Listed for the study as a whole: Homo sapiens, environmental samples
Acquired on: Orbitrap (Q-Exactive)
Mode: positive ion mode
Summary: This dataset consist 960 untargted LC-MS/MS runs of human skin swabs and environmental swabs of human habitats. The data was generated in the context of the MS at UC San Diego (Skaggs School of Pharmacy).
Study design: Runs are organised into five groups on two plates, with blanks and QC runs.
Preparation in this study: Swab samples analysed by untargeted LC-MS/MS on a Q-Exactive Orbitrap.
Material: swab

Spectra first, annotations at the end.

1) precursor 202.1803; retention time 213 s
76.076 100 C3H10NO+
77.080 4
83.086 5 C6H11+
109.101 5 C8H13+
111.081 3
127.112 12 C8H15O+
184.170 23 C11H22NO+
185.154 5 C11H21O2+
185.173 3
202.180 14 C11H24NO2+ precursor
2) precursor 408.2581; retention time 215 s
83.086 59 C6H11+
97.102 39 C7H13+
111.081 44 C7H11O+
125.096 69 C8H13O+
175.096 55 C8H15O4+
189.112 52 C9H17O4+
203.127 58 C10H19O4+
217.143 72 C11H21O4+
227.127 29
231.126 59
245.138 91 C12H21O5+
355.211 36 C19H31O6+
373.222 100 C19H33O7+
374.225 29
3) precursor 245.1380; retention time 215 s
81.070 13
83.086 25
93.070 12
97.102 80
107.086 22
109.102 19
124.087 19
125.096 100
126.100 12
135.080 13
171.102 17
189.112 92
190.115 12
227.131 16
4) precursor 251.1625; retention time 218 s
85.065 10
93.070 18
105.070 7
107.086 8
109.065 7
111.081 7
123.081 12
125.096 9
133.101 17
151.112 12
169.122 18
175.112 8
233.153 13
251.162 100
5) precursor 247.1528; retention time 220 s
81.070 3
83.086 2
95.086 4 C7H11+
109.101 51 C8H13+
110.105 5
111.081 3
119.086 6 C9H11+
124.087 5
137.096 5 C9H13O+
155.107 35 C9H15O2+
156.110 4
173.117 100 C9H17O3+
174.121 12
201.148 8 C11H21O3+
6) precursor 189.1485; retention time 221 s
79.055 13 C6H7+
81.070 11 C6H9+
83.050 3
83.086 33 C6H11+
84.089 2
97.102 100 C7H13+
98.105 9
107.086 24 C8H11+
108.089 2
125.096 78 C8H13O+
126.100 9
133.101 3
143.107 11 C8H15O2+
163.075 2
7) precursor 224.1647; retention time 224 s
85.065 8 C5H9O+
97.102 12 C7H13+
107.086 24 C8H11+
121.101 8 C9H13+
125.096 47 C8H13O+
134.096 100 C9H12N+
135.100 11
143.107 81 C8H15O2+
144.110 9
146.096 9 C10H12N+
167.070 9
188.143 18 C13H18N+
206.154 34 C13H20NO+
207.138 15 C13H19O2+
8) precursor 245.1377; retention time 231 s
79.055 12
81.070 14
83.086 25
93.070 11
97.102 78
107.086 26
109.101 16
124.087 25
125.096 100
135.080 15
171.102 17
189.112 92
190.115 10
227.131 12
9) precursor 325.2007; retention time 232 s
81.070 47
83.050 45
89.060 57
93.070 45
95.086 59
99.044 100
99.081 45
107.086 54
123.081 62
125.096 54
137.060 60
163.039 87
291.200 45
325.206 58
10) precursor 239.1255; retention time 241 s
81.070 2 C6H9+
95.050 2 C6H7O+
95.086 2 C7H11+
99.044 2 C5H7O2+
99.081 2 C6H11O+
105.034 13 C7H5O+
107.086 2 C8H11+
121.101 2 C9H13+
123.081 2 C8H11O+
153.091 2 C9H13O2+
163.075 12
164.079 2
222.148 5
239.125 100 C11H20NaO4+ precursor
11) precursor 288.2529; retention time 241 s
81.070 20 C6H9+
93.070 20 C7H9+
95.086 28 C7H11+
97.102 13 C7H13+
109.101 13 C8H13+
121.101 23 C9H13+
135.117 12 C10H15+
147.117 14 C11H15+
222.222 20 C15H28N+
227.127 18
245.138 52
250.216 16
252.232 100 C16H30NO+
253.236 22
12) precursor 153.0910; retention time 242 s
79.055 62 C6H7+
81.070 20 C6H9+
93.070 29 C7H9+
95.050 11 C6H7O+
97.102 11 C7H13+
107.086 79 C8H11+
108.089 8
109.065 10 C7H9O+
111.081 32 C7H11O+
117.070 9 C9H9+
125.096 100 C8H13O+
126.100 10
135.080 36 C9H11O+
153.091 51 C9H13O2+ precursor
13) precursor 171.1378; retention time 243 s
79.055 7 C6H7+
81.070 9 C6H9+
83.050 3
83.086 44 C6H11+
84.089 3
89.071 2
97.102 100 C7H13+
98.105 9
107.086 14 C8H11+
125.096 57 C8H13O+
126.100 6
143.107 3
171.138 6 C10H19O2+ precursor
14) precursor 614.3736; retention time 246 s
85.029 33 C4H5O2+
95.086 8 C7H11+
97.102 7 C7H13+
125.096 10 C8H13O+
127.039 18 C6H7O3+
135.117 8 C10H15+
145.049 26 C6H9O4+
149.132 7 C11H17+
163.060 47 C6H11O5+
219.211 26 C16H27+
237.221 36 C16H29O+
238.224 8
255.232 100 C16H31O2+
256.235 22
15) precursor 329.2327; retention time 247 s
81.070 35 C6H9+
93.070 30 C7H9+
95.086 38 C7H11+
97.102 27 C7H13+
99.081 36 C6H11O+
107.086 27 C8H11+
109.101 40 C8H13+
121.101 32 C9H13+
125.096 28 C8H13O+
139.112 52 C9H15O+
157.122 47 C9H17O2+
173.117 30 C9H17O3+
211.132 28 C12H19O3+
293.211 100 C18H29O3+
16) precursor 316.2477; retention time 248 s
81.070 7 C6H9+
83.086 5 C6H11+
85.029 100 C4H5O2+
93.070 9 C7H9+
95.086 10 C7H11+
107.086 5 C8H11+
109.101 4 C8H13+
111.081 7 C7H11O+
125.096 6 C8H13O+
129.091 8 C7H13O2+
155.143 6 C10H19O+
212.201 13 C13H26NO+
257.174 9 C14H25O4+
316.248 50 C17H34NO4+ precursor
17) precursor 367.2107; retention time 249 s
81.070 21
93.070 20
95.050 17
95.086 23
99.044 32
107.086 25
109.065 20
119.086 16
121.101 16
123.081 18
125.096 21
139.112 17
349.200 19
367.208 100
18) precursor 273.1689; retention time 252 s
109.101 18 C8H13+
111.044 44 C6H7O2+
121.101 18 C9H13+
135.117 22 C10H15+
145.101 18 C11H13+
153.127 34 C10H17O+
163.112 49 C11H15O+
181.122 63 C11H17O2+
191.106 66 C12H15O2+
209.117 16 C12H17O3+
227.128 100 C12H19O4+
228.131 15
245.138 15 C12H21O5+
255.163 18
19) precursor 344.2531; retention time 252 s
81.070 25 C6H9+
89.060 10
93.070 11 C7H9+
95.086 46 C7H11+
107.086 11 C8H11+
109.101 16 C8H13+
113.071 23 C5H9N2O+
115.087 14 C5H11N2O+
151.148 13 C11H19+
159.076 100 C6H11N2O3+
226.216 33 C14H28NO+
240.232 19 C15H30NO+
291.195 12
327.229 28 C17H31N2O4+
20) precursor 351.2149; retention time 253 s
81.070 9 C6H9+
93.070 10 C7H9+
95.086 12 C7H11+
99.044 8 C5H7O2+
107.086 11 C8H11+
109.065 10 C7H9O+
119.086 7 C9H11+
121.101 7 C9H13+
123.081 8 C8H11O+
125.096 7 C8H13O+
135.080 7 C9H11O+
147.117 7 C11H15+
333.205 8 C20H29O4+
351.215 100 C20H31O5+ precursor

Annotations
1 (202.1803): Likely formula C11H23NO2 ([M+H]+, ion C11H24NO2+). Likely class: Fatty Acyls.
Ranked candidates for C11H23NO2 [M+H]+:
  N-(2-hydroxypropyl)octanamide, CCCCCCCC(=O)NCC(C)O, p=34%
  not listed, p=66%
2 (408.2581): Likely formula C19H34O8 ([M+NH4]+, ion C19H38NO8+).
3 (245.1380): Unknown.
4 (251.1625): Not annotated.
5 (247.1528): Likely formula C12H22O5 ([M+H]+, ion C12H23O5+).
6 (189.1485): Likely formula C10H20O3 ([M+H]+, ion C10H21O3+). Likely class: Fatty Acyls.
7 (224.1647): Ion formula C13H22NO2+; adduct and structure open.
8 (245.1377): Unassigned.
9 (325.2007): Unassigned.
10 (239.1255): Likely formula C11H20O4 ([M+Na]+, ion C11H20NaO4+). Another ion of the same compound would help confirm this.
11 (288.2529): Likely formula C16H33NO3 ([M+H]+, ion C16H34NO3+).
12 (153.0910): Ion formula C9H13O2+; adduct and structure open. Possibly formed in the source.
13 (171.1378): Ion formula C10H19O2+; adduct and structure open. Likely class: Fatty Acyls. Possibly formed in the source.
14 (614.3736): Likely formula C28H52O13 ([M+NH4]+, ion C28H56NO13+).
15 (329.2327): Likely formula C18H32O5 ([M+H]+, ion C18H33O5+).
16 (316.2477): Lipid: CAR 10:0 (C17H33NO4, [M+H]+).
17 (367.2107): No confident match or formula.
18 (273.1689): Likely formula C14H24O5 ([M+H]+, ion C14H25O5+).
19 (344.2531): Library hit: O=C(O)C(CCCNC(N)=O)NC(=O)CCCCCCCCCC; C17H33N3O4; [M+H]+. The spectrum does not place double bonds or branches.
20 (351.2149): Likely formula C20H30O5 ([M+H]+, ion C20H31O5+).
